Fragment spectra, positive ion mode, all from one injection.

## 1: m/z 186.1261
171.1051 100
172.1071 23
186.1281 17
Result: Ion formula C13H16N+; adduct and structure open. Confidence 0.99. tR 18.4 min.
Peak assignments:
- 186.1281 precursor
- 171.1051 C12H13N+•

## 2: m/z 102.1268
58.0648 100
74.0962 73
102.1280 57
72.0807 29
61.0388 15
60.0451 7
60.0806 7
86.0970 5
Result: Ion C6H16N+, likely [M+H]+ of C6H15N; structure open. Confidence 0.94. tR 20.3 min.
Ranked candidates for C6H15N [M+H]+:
- Triethylamine, CCN(CC)CC 0.46
- none of these 0.54
Peak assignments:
- 102.1280 precursor
- 86.0970 C5H12N+
- 74.0962 C4H12N+
- 72.0807 C4H10N+
- 60.0806 C3H10N+
- 58.0648 C3H8N+

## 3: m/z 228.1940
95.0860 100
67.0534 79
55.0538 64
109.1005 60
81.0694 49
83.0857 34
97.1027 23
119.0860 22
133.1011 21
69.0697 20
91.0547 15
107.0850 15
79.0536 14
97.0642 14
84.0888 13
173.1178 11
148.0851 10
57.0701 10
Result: Ion formula C13H26NO2+; adduct and structure open. Confidence 1.00. tR 19.0 min.
Peak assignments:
- 133.1011 C10H13+
- 119.0860 C9H11+
- 109.1005 C8H13+
- 107.0850 C8H11+
- 97.0642 C6H9O+
- 95.0860 C7H11+
- 91.0547 C7H7+
- 83.0857 C6H11+
- 81.0694 C6H9+
- 79.0536 C6H7+
- 69.0697 C5H9+
- 67.0534 C5H7+
- 57.0701 C4H9+
- 55.0538 C4H7+

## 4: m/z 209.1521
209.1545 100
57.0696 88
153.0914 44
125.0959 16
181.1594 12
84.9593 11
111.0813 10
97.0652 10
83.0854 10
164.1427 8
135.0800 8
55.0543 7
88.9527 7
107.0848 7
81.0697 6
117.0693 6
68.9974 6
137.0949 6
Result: Ion formula C13H21O2+; adduct and structure open. Confidence 1.00. tR 17.5 min.
Peak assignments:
- 209.1545 precursor
- 181.1594 C12H21O+
- 153.0914 C9H13O2+
- 135.0800 C9H11O+
- 125.0959 C8H13O+
- 111.0813 C7H11O+
- 107.0848 C8H11+
- 97.0652 C6H9O+
- 83.0854 C6H11+
- 81.0697 C6H9+
- 68.9974 C3HO2+
- 57.0696 C4H9+
- 55.0543 C4H7+

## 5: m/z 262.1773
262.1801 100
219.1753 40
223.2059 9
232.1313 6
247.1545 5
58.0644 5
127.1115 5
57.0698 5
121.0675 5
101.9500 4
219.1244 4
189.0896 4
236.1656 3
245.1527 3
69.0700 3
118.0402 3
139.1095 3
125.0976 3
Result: Ion formula C16H24NO2+; adduct and structure open. Confidence 0.94. tR 17.2 min.
Peak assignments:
- 262.1801 precursor
- 245.1527 C16H21O2+
- 236.1656 C14H22NO2+
- 219.1753 C15H23O+
- 127.1115 C8H15O+
- 69.0700 C5H9+
- 58.0644 C3H8N+
- 57.0698 C4H9+

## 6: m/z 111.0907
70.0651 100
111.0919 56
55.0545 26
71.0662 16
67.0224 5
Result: Ion formula C6H11N2+; adduct and structure open. Confidence 1.00. tR 23.2 min.
Peak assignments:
- 111.0919 precursor
- 70.0651 C4H8N+
- 55.0545 C4H7+

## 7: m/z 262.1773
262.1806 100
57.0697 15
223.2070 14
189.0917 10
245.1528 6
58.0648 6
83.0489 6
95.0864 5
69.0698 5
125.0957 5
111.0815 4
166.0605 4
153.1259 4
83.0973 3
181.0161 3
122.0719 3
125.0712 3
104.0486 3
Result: Ion formula C16H24NO2+; adduct and structure open. Confidence 0.95. tR 21.7 min.
Peak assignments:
- 262.1806 precursor
- 245.1528 C16H21O2+
- 189.0917 C12H13O2+
- 125.0957 C8H13O+
- 122.0719 C8H10O+•
- 111.0815 C7H11O+
- 104.0486 C7H6N+
- 95.0864 C7H11+
- 83.0489 C5H7O+
- 69.0698 C5H9+
- 58.0648 C3H8N+
- 57.0697 C4H9+

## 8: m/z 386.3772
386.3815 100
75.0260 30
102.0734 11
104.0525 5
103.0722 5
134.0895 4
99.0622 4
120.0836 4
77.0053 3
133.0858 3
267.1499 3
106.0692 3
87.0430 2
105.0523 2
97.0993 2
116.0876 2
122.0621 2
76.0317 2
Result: Unassigned. tR 21.9 min.

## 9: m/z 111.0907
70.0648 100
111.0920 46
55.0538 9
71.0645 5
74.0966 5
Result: Ion formula C6H11N2+; adduct and structure open. Confidence 1.00. tR 23.6 min.
Peak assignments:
- 111.0920 precursor
- 70.0648 C4H8N+
- 55.0538 C4H7+

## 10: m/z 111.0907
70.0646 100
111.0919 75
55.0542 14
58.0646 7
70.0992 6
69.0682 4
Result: Ion formula C6H11N2+; adduct and structure open. Confidence 1.00. tR 22.9 min.
Peak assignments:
- 111.0919 precursor
- 70.0646 C4H8N+
- 58.0646 C3H8N+
- 55.0542 C4H7+

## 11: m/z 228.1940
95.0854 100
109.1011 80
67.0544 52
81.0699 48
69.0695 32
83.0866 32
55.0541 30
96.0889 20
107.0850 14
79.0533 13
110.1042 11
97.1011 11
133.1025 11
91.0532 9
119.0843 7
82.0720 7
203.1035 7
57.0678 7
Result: Ion formula C13H26NO2+; adduct and structure open. Confidence 1.00. tR 19.0 min.
Peak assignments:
- 109.1011 C8H13+
- 107.0850 C8H11+
- 97.1011 C7H13+
- 95.0854 C7H11+
- 81.0699 C6H9+
- 79.0533 C6H7+
- 69.0695 C5H9+
- 67.0544 C5H7+
- 55.0541 C4H7+

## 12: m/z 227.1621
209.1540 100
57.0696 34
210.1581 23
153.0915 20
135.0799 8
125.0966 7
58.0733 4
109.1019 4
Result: Ion formula C13H23O3+; adduct and structure open. Confidence 1.00. tR 17.5 min.
Peak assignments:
- 209.1540 C13H21O2+
- 153.0915 C9H13O2+
- 125.0966 C8H13O+
- 109.1019 C8H13+
- 57.0696 C4H9+

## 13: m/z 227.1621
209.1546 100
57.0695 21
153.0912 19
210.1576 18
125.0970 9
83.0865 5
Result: Ion formula C13H23O3+; adduct and structure open. Confidence 1.00. tR 17.5 min.
Peak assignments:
- 209.1546 C13H21O2+
- 153.0912 C9H13O2+
- 125.0970 C8H13O+
- 83.0865 C6H11+
- 57.0695 C4H9+

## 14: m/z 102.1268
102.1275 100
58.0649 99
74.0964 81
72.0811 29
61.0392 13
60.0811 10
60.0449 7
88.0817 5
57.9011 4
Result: Ion C6H16N+, likely [M+H]+ of C6H15N; structure open. Class: Organonitrogen compounds. Confidence 0.93. tR 21.9 min.
Ranked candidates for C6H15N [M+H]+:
- Triethylamine, CCN(CC)CC 0.54
- none of these 0.46
Peak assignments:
- 102.1275 precursor
- 74.0964 C4H12N+
- 72.0811 C4H10N+
- 60.0811 C3H10N+
- 58.0649 C3H8N+

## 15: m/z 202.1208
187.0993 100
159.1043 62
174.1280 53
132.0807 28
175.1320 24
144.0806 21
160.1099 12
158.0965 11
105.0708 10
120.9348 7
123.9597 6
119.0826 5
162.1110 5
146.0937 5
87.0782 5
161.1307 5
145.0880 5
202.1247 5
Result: Ion formula C13H16NO+; adduct and structure open. Confidence 1.00. tR 18.8 min.
Peak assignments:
- 202.1247 precursor
- 187.0993 C12H13NO+•
- 174.1280 C12H16N+
- 159.1043 C11H13N+•
- 158.0965 C11H12N+
- 144.0806 C10H10N+
- 132.0807 C9H10N+
- 105.0708 C8H9+

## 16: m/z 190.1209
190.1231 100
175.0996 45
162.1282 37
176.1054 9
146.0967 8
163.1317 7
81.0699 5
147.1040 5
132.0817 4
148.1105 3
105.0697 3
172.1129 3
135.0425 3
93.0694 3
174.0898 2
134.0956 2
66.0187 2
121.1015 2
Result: Ion formula C12H16NO+; adduct and structure open. Confidence 0.99. tR 17.0 min.
Peak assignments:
- 190.1231 precursor
- 175.0996 C11H13NO+•
- 172.1129 C12H14N+
- 162.1282 C11H16N+
- 147.1040 C10H13N+•
- 146.0967 C10H12N+
- 134.0956 C9H12N+
- 132.0817 C9H10N+
- 121.1015 C9H13+
- 105.0697 C8H9+
- 93.0694 C7H9+
- 81.0699 C6H9+

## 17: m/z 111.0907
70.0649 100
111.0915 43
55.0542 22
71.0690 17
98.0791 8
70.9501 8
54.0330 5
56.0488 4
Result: Ion formula C6H11N2+; adduct and structure open. Confidence 1.00. tR 23.2 min.
Peak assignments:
- 111.0915 precursor
- 70.0649 C4H8N+
- 56.0488 C3H6N+
- 55.0542 C4H7+
- 54.0330 C3H4N+

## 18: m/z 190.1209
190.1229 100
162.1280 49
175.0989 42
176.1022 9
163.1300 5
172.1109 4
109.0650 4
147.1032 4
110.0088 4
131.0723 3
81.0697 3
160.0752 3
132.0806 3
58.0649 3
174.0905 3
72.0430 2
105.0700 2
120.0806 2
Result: Ion formula C12H16NO+; adduct and structure open. Confidence 0.99. tR 17.0 min.
Peak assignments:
- 190.1229 precursor
- 175.0989 C11H13NO+•
- 174.0905 C11H12NO+
- 162.1280 C11H16N+
- 160.0752 C10H10NO+
- 132.0806 C9H10N+
- 120.0806 C8H10N+
- 109.0650 C7H9O+
- 105.0700 C8H9+
- 81.0697 C6H9+
- 58.0649 C3H8N+

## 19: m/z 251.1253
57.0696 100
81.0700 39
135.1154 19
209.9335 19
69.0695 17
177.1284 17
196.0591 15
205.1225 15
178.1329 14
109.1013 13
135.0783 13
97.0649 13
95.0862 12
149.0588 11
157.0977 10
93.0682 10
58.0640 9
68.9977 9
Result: Ion formula C14H19O4+; adduct and structure open. Confidence 0.97. tR 23.0 min.
Ranked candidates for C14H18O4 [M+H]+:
- C=CC1(C)COC(=O)C12OC(C(C)CC)=CC2=O 0.14
- 3,6-ditert-butylfuro[3,2-b]furan-2,5-dione, CC(C)(C)C1=C2OC(=O)C(C(C)(C)C)=C2OC1=O 0.04
- none of these 0.82
Peak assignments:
- 205.1225 C13H17O2+
- 177.1284 C12H17O+
- 149.0588 C9H9O2+
- 109.1013 C8H13+
- 97.0649 C6H9O+
- 95.0862 C7H11+
- 81.0700 C6H9+
- 69.0695 C5H9+
- 68.9977 C3HO2+
- 57.0696 C4H9+

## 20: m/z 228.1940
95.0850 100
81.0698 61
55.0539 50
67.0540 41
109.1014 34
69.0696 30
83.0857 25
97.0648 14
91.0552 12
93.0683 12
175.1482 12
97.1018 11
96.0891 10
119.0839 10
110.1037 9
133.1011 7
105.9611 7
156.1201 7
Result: Ion formula C13H26NO2+; adduct and structure open. Confidence 0.98. tR 19.0 min.
Peak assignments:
- 175.1482 C13H19+
- 133.1011 C10H13+
- 109.1014 C8H13+
- 97.1018 C7H13+
- 97.0648 C6H9O+
- 95.0850 C7H11+
- 91.0552 C7H7+
- 83.0857 C6H11+
- 81.0698 C6H9+
- 69.0696 C5H9+
- 67.0540 C5H7+
- 55.0539 C4H7+

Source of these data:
Organism: Streptomyces sp.
Preparation in this study: Extracts of broth and mycelium from cultures in medium A and GYM, some with XAD resin; Agilent 6550 Q-TOF LC-MS; data converted to mzXML.
Medium: GYM
Material: mycelium
Strain: CBMAI 2043
Project: Endophytic Streptomyces sp. CBMAI 2043
Accession: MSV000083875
